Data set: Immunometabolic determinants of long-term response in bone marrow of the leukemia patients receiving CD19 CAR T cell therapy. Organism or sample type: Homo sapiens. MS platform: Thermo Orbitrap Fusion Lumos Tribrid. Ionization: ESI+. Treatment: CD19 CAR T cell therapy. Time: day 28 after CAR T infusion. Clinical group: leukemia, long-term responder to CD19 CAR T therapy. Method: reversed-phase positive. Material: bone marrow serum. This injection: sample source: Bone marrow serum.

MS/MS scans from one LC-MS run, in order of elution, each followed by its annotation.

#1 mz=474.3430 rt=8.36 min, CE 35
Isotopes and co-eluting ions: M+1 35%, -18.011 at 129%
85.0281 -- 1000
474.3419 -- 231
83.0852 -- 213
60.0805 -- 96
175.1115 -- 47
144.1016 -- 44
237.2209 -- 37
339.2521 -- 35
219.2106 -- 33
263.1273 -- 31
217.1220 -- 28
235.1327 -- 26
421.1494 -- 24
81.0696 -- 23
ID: Main product ions: 175.1115 C12H15O+, 144.1016 C7H14NO2+, 85.0281 C4H5O2+, 83.0852 C6H11+, 60.0805 C3H10N+. The ion is C25H48NO7+. Likely class: Fatty Acyls.

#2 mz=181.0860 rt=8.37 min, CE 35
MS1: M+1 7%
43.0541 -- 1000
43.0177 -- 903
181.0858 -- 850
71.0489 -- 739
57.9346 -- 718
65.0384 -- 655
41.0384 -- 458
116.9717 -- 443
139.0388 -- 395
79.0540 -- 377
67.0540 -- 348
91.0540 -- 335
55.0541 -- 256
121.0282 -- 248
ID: The ion is C10H13O3+. May be an in-source fragment.

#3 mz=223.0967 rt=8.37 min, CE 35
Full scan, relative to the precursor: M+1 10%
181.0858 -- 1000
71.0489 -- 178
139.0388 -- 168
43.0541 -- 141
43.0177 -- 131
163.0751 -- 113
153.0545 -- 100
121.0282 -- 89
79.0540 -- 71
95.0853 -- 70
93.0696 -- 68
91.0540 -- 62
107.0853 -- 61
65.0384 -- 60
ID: The ion is C12H15O4+.

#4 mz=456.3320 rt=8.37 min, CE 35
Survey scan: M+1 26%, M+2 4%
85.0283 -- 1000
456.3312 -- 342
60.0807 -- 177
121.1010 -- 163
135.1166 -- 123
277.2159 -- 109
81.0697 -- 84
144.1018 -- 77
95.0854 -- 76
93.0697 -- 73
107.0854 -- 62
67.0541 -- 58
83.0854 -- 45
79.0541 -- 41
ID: Fragment formulas: 135.1166 C10H15+, 121.1010 C9H13+, 85.0283 C4H5O2+, 60.0807 C3H10N+. Level 3: CAR 18:2;O2 | C25H45NO6 | [M+H]+.

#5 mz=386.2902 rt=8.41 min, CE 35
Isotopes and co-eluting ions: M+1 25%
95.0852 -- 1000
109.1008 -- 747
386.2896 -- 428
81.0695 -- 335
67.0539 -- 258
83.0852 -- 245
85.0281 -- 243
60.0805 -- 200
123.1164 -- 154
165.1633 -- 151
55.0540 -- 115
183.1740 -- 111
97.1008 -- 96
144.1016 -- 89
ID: The ion is C21H40NO5+. Likely class: Fatty Acyls.
